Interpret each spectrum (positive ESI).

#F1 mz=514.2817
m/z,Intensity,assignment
126.0220,100,C2H8NO3S+
145.1005,13,C11H13+
147.1168,16,C11H15+
159.1179,19,
161.1315,10,C12H17+
175.1112,12,C12H15O+
177.1275,9,C12H17O+
185.1330,9,C14H17+
199.1474,13,C15H19+
208.0636,20,C7H14NO4S+
211.1470,13,C16H19+
213.1637,15,C16H21+
225.1639,12,C17H21+
227.1439,9,C16H19O+
229.1573,13,C16H21O+
241.1573,9,C17H21O+
307.2426,9,C23H31+
317.2245,10,C24H29+
335.2364,30,C24H31O+
336.2395,9,
337.2520,12,C24H33O+
353.2456,39,C24H33O2+
354.2504,10,
371.2557,9,C24H35O3+
460.2515,13,C26H38NO4S+ (3 H2O lost)
462.2644,18,
478.2606,17,C26H40NO5S+ (2 H2O lost)
496.2730,9,C26H42NO6S+ (H2O lost)
Which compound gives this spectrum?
The ion is C26H44NO7S+. Class: Steroids and steroid derivatives. (p = 0.99). Retention 2.2 min.
Candidates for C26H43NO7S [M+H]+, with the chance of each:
  7-oxo-taurodeoxycholate, CC(CCC(=O)NCCS(=O)(=O)O)C1CCC2C3C(=O)CC4CC(O)CCC4(C)C3CC(O)C12C 0.04
  CC(CCC(=O)NCCS(=O)(=O)O)C1CCC2(O)C3C(=O)CC4CC(O)CCC4(C)C3CCC12C (in silico) 0.03
  CC(CCC(=O)NCCS(=O)(=O)O)C1CCC2C3C(O)C(O)C4CC(=O)CCC4(C)C3CCC12C (in silico) 0.03
  not listed 0.90

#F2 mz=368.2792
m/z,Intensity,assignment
79.0521,10,
81.0643,9,
84.0825,10,
84.9595,8,
85.0287,100,C4H5O2+
85.0649,8,C5H9O+
86.0324,16,
97.1011,8,C7H13+
106.0614,9,
109.1007,12,C8H13+
119.0870,13,
121.1003,14,C9H13+
123.0818,9,
123.1152,15,
133.1012,12,C10H13+
144.1012,29,C7H14NO2+
147.1186,11,
148.0834,9,
157.0480,17,
161.1333,8,
163.1512,9,
165.1174,8,
187.0826,9,
189.1638,36,C14H21+
197.0780,9,
286.1805,9,
308.2340,8,
368.2783,73,C21H38NO4+ precursor
Identity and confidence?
The ion is C21H38NO4+. Class: Fatty Acyls. (p = 0.93). Retention 3.0 min.

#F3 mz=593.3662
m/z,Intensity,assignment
97.0654,13,C6H9O+
133.1011,18,C10H13+
135.1172,18,C10H15+
137.0940,21,
141.0194,61,
149.0961,16,C10H13O+
149.1345,16,
159.0290,14,C6H7O5+
159.1166,16,C12H15+
161.1306,15,
171.1203,13,
177.1268,26,C12H17O+
201.1273,18,C14H17O+
215.1428,37,C15H19O+
229.1619,16,
253.1982,14,
257.1924,18,
271.2053,13,C19H27O+
363.2996,18,
381.3136,53,C27H41O+
382.3194,17,
397.3099,22,C27H41O2+
398.3159,13,C27H42O2+•
399.3254,85,C27H43O2+
400.3294,32,
417.3351,100,C27H45O3+
418.3379,37,
462.2593,13,C26H38O7+•
What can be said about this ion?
Likely formula C33H52O9 ([M+H]+, ion C33H53O9+). Class: Steroids and steroid derivatives. (p = 0.92). Retention 2.8 min.

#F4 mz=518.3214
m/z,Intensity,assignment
86.0971,7,C5H12N+
95.0855,3,
104.1069,42,C5H14NO+
105.1098,2,
125.0000,5,
146.9816,48,C2H5NaO4P+
164.9945,3,
184.0733,100,
185.0766,4,
257.2470,3,
313.2733,46,C19H37O3+
314.2776,11,
337.2759,3,
415.2207,2,
459.2472,83,C21H41NaO7P+ (C3H9N lost)
460.2502,20,
461.2524,3,
478.3296,2,
502.3254,2,
518.3188,11,C24H50NNaO7P+ precursor
Annotation?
The ion is C24H50NNaO7P+. Class: Glycerophospholipids. (p = 1.00). Retention 3.5 min.

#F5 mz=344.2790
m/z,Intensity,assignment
85.0286,100,C4H5O2+
86.0322,13,
91.0551,5,
95.0853,7,C7H11+
97.0971,8,
109.1025,5,
114.0370,8,
129.0738,7,
133.0976,6,
144.1029,25,
147.0819,5,
147.1183,5,
165.1686,5,
173.1343,6,
177.0616,5,
179.1391,4,
182.0883,5,
183.1751,11,
201.1844,7,C12H25O2+
219.1934,5,
255.0083,5,
255.1705,5,
272.1277,5,
285.2014,8,
286.2157,8,
319.8365,5,
342.3441,7,
344.2760,21,C19H38NO4+ precursor
Identity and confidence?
The ion is C19H38NO4+. Class: Fatty Acyls. (p = 1.00). Retention 3.1 min.

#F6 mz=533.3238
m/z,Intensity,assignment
106.0643,40,C7H8N+
114.0364,30,C5H8NS+
126.0211,34,C2H8NO3S+
159.1143,10,
160.0428,60,C6H10NO2S+
173.0715,14,C10H9N2O+
174.0567,20,
191.0830,9,
199.1464,9,C15H19+
201.0664,14,C11H9N2O2+
208.0636,16,C7H14NO4S+
209.1293,9,C11H17N2O2+
213.0658,11,C12H9N2O2+
213.1648,14,
227.1432,20,C16H19O+
229.1583,12,C16H21O+
259.0698,17,
307.1118,13,
319.2387,23,
320.2421,9,
324.1357,19,
333.0885,20,C13H19NO7S+•
337.2509,58,
338.2566,17,
462.2652,100,C26H40NO4S+ (H9NO3 lost)
463.2701,31,
464.2644,15,C22H42NO7S+ (C4H7N lost)
480.2766,22,C26H42NO5S+ (2 H2O + NH3 lost)
Identity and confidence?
Taurocholic acid, CC(CCC(=O)NCCS(=O)(=O)O)C1CCC2C3C(O)CC4CC(O)CCC4(C)C3CC(O)C12C or a close isomer (C26H45NO7S, [M+NH4]+). Class: Steroids and steroid derivatives. (p = 0.94). Retention 2.2 min.
Candidates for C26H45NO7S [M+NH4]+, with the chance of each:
  Taurocholic acid, CC(CCC(=O)NCCS(=O)(=O)O)C1CCC2C3C(O)CC4CC(O)CCC4(C)C3CC(O)C12C 0.48
  CC(CCC(=O)NCCS(=O)(=O)O)C1CCC2C3(O)CCC4CC(O)CCC4(C)C3CC(O)C12C 0.21
  CC1CC(O)CC2CC(O)C3C(CC(O)C4(C)C(C(C)CCC(=O)NCCS(=O)(=O)O)CCC34)C12 0.05
  CC(CCC(=O)NCCS(=O)(=O)O)C1CCC2(O)C3C(O)CC4CC(O)CCC4(C)C3CCC12C 0.04
  not listed 0.22

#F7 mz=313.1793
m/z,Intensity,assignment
131.0876,31,
143.0848,18,C11H11+
145.1018,53,C11H13+
147.0773,17,
155.0851,28,C12H11+
157.0984,18,
168.0931,22,C13H12+•
169.0997,37,C13H13+
173.0969,20,
181.0991,17,
182.1103,16,
183.1139,46,
185.0993,23,
187.1116,26,C13H15O+
193.0998,18,C15H13+
195.1165,38,C15H15+
196.1221,30,
197.0945,23,C14H13O+
209.1314,26,C16H17+
211.1121,100,C15H15O+
212.1137,27,
221.1315,17,C17H17+ (C3H8O3 lost)
223.1472,19,C17H19+ (C3H6O3 lost)
225.1266,22,C16H17O+ (C4H8O2 lost)
238.1712,17,C18H22+•
255.1118,26,
267.1733,68,C19H23O+ (CH2O2 lost)
268.1761,25,
What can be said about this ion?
Likely formula C20H24O3 ([M+H]+, ion C20H25O3+). (p = 0.86). Retention 2.3 min.
Candidates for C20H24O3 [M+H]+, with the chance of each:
  CCc1c(C)ccc2c1C(=O)CC1C3(C)CCCC21COC3=O 0.26
  C=C(C)c1ccc2c(c1)C(=O)CC1C(C)(C(=O)O)CCCC21C (in silico) 0.08
  CCc1c(C)ccc2c1C(=O)CC1C3(C)CCCC21OCC3=O 0.04
  not listed 0.62

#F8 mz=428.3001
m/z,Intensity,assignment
85.0285,77,C4H5O2+
93.0687,20,C7H9+
107.0855,38,C8H11+
119.0853,24,C9H11+
121.0996,35,
131.0865,21,
133.1002,24,C10H13+
135.1157,16,C10H15+
137.0972,22,
144.1016,37,C7H14NO2+
145.1006,23,C11H13+
147.1159,20,C11H15+
149.0930,14,
173.1332,19,
187.1481,13,C14H19+
203.1797,22,C15H23+
213.1633,16,C16H21+
221.1911,13,
227.1283,16,C12H19O4+
231.1756,31,
249.1849,79,C16H25O2+
250.1887,23,
269.1953,14,
301.2128,15,
351.2147,15,C20H31O5+ (C3H11NO lost)
395.2911,25,
413.2979,15,
428.3019,100,C23H42NO6+ precursor
Which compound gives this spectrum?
CAR 16:2;O2, C23H41NO6, [M+H]+; acylcarnitine by its class-specific fragments. Only the carbons, unsaturation and extra oxygens of the chain are known. Retention 2.5 min.

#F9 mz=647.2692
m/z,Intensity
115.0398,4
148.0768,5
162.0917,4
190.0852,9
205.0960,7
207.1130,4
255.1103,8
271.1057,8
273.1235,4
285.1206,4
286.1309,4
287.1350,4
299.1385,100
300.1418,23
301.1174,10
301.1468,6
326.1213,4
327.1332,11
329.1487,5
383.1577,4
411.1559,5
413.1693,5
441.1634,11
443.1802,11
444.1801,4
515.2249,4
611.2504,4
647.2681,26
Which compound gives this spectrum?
Not annotated. Retention 2.9 min.

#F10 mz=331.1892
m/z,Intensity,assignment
109.0995,9,
131.0846,9,C10H11+
143.0843,9,C11H11+
145.0639,18,C10H9O+
147.0795,10,C10H11O+
147.1160,9,C11H15+
149.0561,11,
157.0689,11,
157.1012,21,C12H13+
159.0807,13,C11H11O+
159.1189,10,
160.0875,17,C11H12O+•
171.0805,27,C12H11O+
171.1149,9,
188.0822,26,C12H12O2+•
193.1274,8,
200.0833,9,
203.1055,100,C13H15O2+
204.1078,12,
209.1321,10,C16H17+
213.1269,8,C15H17O+
215.1059,21,C14H15O2+
227.1415,17,C16H19O+
229.1176,10,
267.1660,8,
269.1871,15,
285.1809,13,
331.1898,18,C20H27O4+ precursor
What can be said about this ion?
The ion is C20H27O4+. (p = 0.98). Retention 2.5 min.

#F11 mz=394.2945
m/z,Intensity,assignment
81.0709,8,
85.0283,52,C4H5O2+
91.0533,20,C7H7+
93.0687,18,C7H9+
95.0861,9,C7H11+
105.0712,16,
107.0843,21,C8H11+
109.1020,15,
119.0852,7,C9H11+
121.1018,25,C9H13+
123.1159,9,C9H15+
129.0793,9,
131.0840,7,
135.0813,11,
135.1170,10,C10H15+
141.0202,9,
144.1025,41,C7H14NO2+
145.1029,8,
149.0968,7,C10H13O+
149.1307,8,
157.0512,10,C10H7NO+•
189.1615,13,
191.1786,23,C14H23+
202.1220,61,C13H16NO+
203.1262,12,
204.1317,8,
215.1809,10,
394.2932,100,C23H40NO4+ precursor
Which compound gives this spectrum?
The ion is C23H40NO4+. Class: Fatty Acyls. (p = 1.00). Retention 3.3 min.

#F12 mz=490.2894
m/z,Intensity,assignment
86.0965,5,C5H12N+
104.0863,4,
104.1066,51,C5H14NO+
105.1097,5,
106.1116,2,
125.1291,2,
146.9817,39,C2H5NaO4P+
149.0964,3,
162.1174,2,
164.9919,2,
176.9907,4,
184.0736,53,
185.0778,3,
189.1259,3,
203.1054,4,
204.1115,3,
211.2067,4,
218.0611,2,
258.1075,3,
285.2397,34,
286.2419,3,
307.2245,3,
316.9562,3,
387.1886,3,C17H33NaO6P+
431.2157,100,C19H37NaO7P+ (C3H9N lost)
432.2186,18,
433.2276,4,
490.2845,7,C22H46NNaO7P+ precursor
What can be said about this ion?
Tentative: LPC 14:0 (C22H46NO7P, [M+Na]+). Branching and the place of the chain on the backbone are not determined. Class: lysophosphatidylcholine. Retention 3.0 min.

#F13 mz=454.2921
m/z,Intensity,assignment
85.1006,5,C6H13+
95.0844,5,C7H11+
107.0867,6,
111.1170,5,C8H15+
121.1020,5,
124.0171,3,
135.1165,3,
137.1344,4,
138.1221,3,
148.0037,3,
163.1436,4,
173.0233,4,
184.0705,6,
237.2270,4,
238.2175,3,
239.2375,6,C16H31O+
257.2472,15,C16H33O2+
258.2448,4,
275.2583,5,C16H35O3+
280.2601,6,
282.2775,10,C18H36NO+
283.2523,3,
283.2829,4,
311.1777,3,
311.2564,18,C19H35O3+
312.2643,3,
313.2724,100,C19H37O3+
314.2752,17,
Which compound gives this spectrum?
The ion is C21H45NO7P+. Class: Glycerophospholipids. (p = 1.00). Retention 3.4 min.

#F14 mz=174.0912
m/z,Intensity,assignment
89.0398,4,
90.0471,4,
91.0528,29,
92.0583,5,
111.0330,5,
117.0571,57,C8H7N+•
118.0642,35,C8H8N+ (C3H4O lost)
119.0456,7,
119.0725,8,
119.1347,5,
120.0798,4,C8H10N+ (C3H2O lost)
128.0474,11,
129.0487,7,
133.1066,4,
144.0667,5,
145.0528,11,C9H7NO+•
146.0601,100,C9H8NO+ (C2H4 lost)
147.0629,12,
157.0803,4,
174.0887,8,
Annotation?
Likely formula C11H11NO ([M+H]+, ion C11H12NO+). (p = 0.98). Retention 2.3 min.
Candidates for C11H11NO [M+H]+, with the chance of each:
  8-ethoxyquinoline, CCOc1cccc2cccnc12 0.18
  not listed 0.82

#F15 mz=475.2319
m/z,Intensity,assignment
109.1012,2,
113.0225,3,
129.0696,3,
131.0849,9,C10H11+
133.1019,2,
143.0856,7,C11H11+
145.1010,32,C11H13+
146.1041,4,
147.1161,4,C11H15+
155.0844,2,
157.1011,12,C12H13+
158.1048,2,
169.1006,2,
171.1168,100,C13H15+
172.1199,14,
183.1166,20,C14H15+
184.1212,4,
197.1324,3,
211.1482,4,
253.1947,11,C19H25+
254.1986,3,
284.1767,2,
299.1995,49,C20H27O2+
300.2032,10,
What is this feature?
Likely formula C26H34O8 ([M+H]+, ion C26H35O8+). (p = 0.92). Retention 2.4 min.

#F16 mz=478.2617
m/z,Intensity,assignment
126.0217,100,C2H8NO3S+
133.1006,19,C10H13+
145.1005,18,C11H13+
147.1150,34,
157.1011,33,C12H13+
159.1158,27,C12H15+
161.0960,18,C11H13O+
161.1316,23,C12H17+
163.1107,23,C11H15O+
173.0973,17,
173.1317,24,C13H17+
175.1121,17,C12H15O+
177.1273,24,C12H17O+
189.1263,21,C13H17O+
197.1323,20,C15H17+
199.1497,39,C12H23S+
208.0639,41,C7H14NO4S+
211.1476,17,C16H19+
217.1592,48,C15H21O+
243.1755,20,C14H27OS+
257.1899,17,C18H25O+
335.2362,48,C24H31O+
336.2404,15,
342.1725,18,C17H28NO4S+
353.2453,94,C24H33O2+
354.2488,22,
460.2485,17,C26H38NO4S+ (H2O lost)
478.2602,34,C26H40NO5S+ precursor
Best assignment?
Likely formula C26H39NO5S ([M+H]+, ion C26H40NO5S+). Class: Steroids and steroid derivatives. (p = 0.91). Retention 2.4 min.
Candidates, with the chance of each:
  CC(CCC(=O)NCCS(=O)(=O)O)C1CCC2C3C=CC4=CC(=O)CCC4(C)C3CCC12C as [M+H]+ (in silico) 0.17
  CC(CCC(=O)NCCS(=O)(=O)O)C1CCC2C3C(O)CC4=CC(=O)CCC4(C)C3CCC12C as [M+H-H2O]+ 0.06
  not listed 0.77

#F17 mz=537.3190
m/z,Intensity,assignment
85.0284,18,C4H5O2+
109.1008,7,C8H13+
120.0811,12,C8H10N+
121.1015,6,C9H13+
123.1157,6,C9H15+
126.0219,47,C2H8NO3S+
135.1164,6,C10H15+
144.1015,18,C7H14NO2+
149.1335,7,
162.1117,6,C7H16NO3+
167.1421,6,C11H19O+
205.1949,11,C15H25+
223.2060,12,C15H27O+
235.1069,6,C12H15N2O3+
268.2279,11,C16H30NO2+
269.2078,7,
287.2220,26,C16H31O4+
288.2205,6,
325.2369,11,C19H33O4+
353.2343,7,C17H37O5S+
358.2035,12,C18H32NO4S+
359.2088,6,
376.2147,8,C18H34NO5S+
411.3217,13,C23H43N2O4+
412.3043,90,C23H42NO5+
413.3078,21,
478.2414,6,
537.3177,100,C25H49N2O8S+ precursor
What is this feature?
Likely formula C25H48N2O8S ([M+H]+, ion C25H49N2O8S+). Class: Fatty Acyls. (p = 0.93). Retention 2.3 min.
Candidates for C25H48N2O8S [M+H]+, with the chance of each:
  C[N+](C)(C)CC(CC(=O)[O-])OC(=O)CCCCCCCCCCCCCCC(=O)NCCS(=O)(=O)O (in silico) 0.22
  not listed 0.78

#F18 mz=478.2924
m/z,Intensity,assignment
95.0831,11,
96.0872,10,
97.0991,9,
104.1050,18,
105.0692,10,C8H9+
107.0861,12,C8H11+
109.0992,10,
123.1171,12,C9H15+
125.0010,31,
133.0987,8,
143.0144,8,
147.1155,11,C11H15+
149.1328,8,C11H17+
161.1346,13,
173.0226,8,
181.0249,16,C5H10O5P+
184.0733,82,C5H15NO4P+
189.1674,8,
201.1634,13,C15H21+
202.1648,10,
216.0683,11,
257.2306,13,
263.2374,19,C18H31O+
306.2792,24,C20H36NO+
307.2882,11,
337.2724,100,C21H37O3+
338.2772,27,
433.2614,8,
Which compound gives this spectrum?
The ion is C23H45NO7P+. Class: Glycerophospholipids. (p = 0.99). Retention 3.4 min.

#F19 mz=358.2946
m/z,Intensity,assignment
85.0282,100,C4H5O2+
86.0312,8,
87.0351,6,
91.0543,6,C7H7+
95.0846,7,C7H11+
97.1030,7,
104.8497,7,
106.0603,8,
107.0511,7,
107.0882,7,
109.0897,9,
114.0370,7,
129.0776,10,
141.0162,7,
144.1019,43,C7H14NO2+
184.0660,7,
187.0771,7,
197.1863,15,
198.1838,6,C12H24NO+
201.1129,7,C10H17O4+
215.2019,15,
216.1977,6,
227.0711,7,
234.2082,7,
299.2220,13,C17H31O4+ (C3H9N lost)
302.9912,6,
339.3385,6,
358.2937,40,C20H40NO4+ precursor
Identity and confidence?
Level 3: CAR 13:0 | C20H39NO4 | [M+H]+. The spectrum gives chain length, not branching or attachment site. Retention 3.3 min.

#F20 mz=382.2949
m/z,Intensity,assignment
79.0527,7,
85.0279,60,C4H5O2+
86.0312,8,
93.0690,6,C7H9+
95.0850,12,C7H11+
107.0847,17,C8H11+
109.1013,60,C8H13+
110.1008,7,
119.0864,8,
121.0990,16,
123.1169,41,C9H15+
124.1203,7,
133.0999,11,C10H13+
135.1133,6,
139.1106,11,C9H15O+
144.1018,58,C7H14NO2+
147.1155,29,C11H15+
151.1131,14,
153.1245,15,
161.1344,8,
165.1295,10,
171.0636,10,
177.1648,9,
203.1806,11,
221.1909,9,
241.1433,10,C13H21O4+
255.1592,25,C14H23O4+
382.2941,100,C22H40NO4+ precursor
Identity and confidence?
The ion is C22H40NO4+. (p = 1.00). Retention 3.1 min.

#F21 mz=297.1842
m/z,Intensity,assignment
105.0699,14,C8H9+
130.0784,9,
131.0822,12,
143.0828,13,
145.1012,100,C11H13+
146.1040,10,
155.0828,10,
165.0678,10,
167.0850,16,C13H11+
169.1012,20,C13H13+
171.1128,15,
179.0859,8,C14H11+
180.0942,8,
181.1005,27,C14H13+
182.1067,15,
183.1148,15,
193.1041,8,
195.1162,65,C15H15+
196.1216,23,
209.1310,21,C16H17+ (C4H8O2 lost)
221.1315,16,C17H17+ (C3H8O2 lost)
222.1362,8,
223.1477,10,C17H19+ (C3H6O2 lost)
236.1539,49,C18H20+•
237.1604,24,
251.1792,21,C19H23+ (CH2O2 lost)
282.1617,15,C19H22O2+•
297.1841,24,C20H25O2+ precursor
Annotation?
The ion is C20H25O2+. (p = 1.00). Retention 2.2 min.

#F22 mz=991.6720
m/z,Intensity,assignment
184.0746,100,C12H10NO+
185.0769,4,
496.3408,53,
497.3434,12,
991.6713,12,C48H101N2O14P2+ precursor
Which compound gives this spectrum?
The ion is C48H101N2O14P2+. Class: Glycerophospholipids. (p = 0.98). Retention 3.5 min.

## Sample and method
Sample origin: Mus musculus
Instrument: impact
Study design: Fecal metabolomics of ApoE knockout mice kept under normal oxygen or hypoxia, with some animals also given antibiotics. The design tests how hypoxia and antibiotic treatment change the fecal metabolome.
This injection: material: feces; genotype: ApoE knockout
Project: ApoE-Knockout Mice Hypoxia Antibiotics
Keywords: Fecal, Mouse, Hypoxia
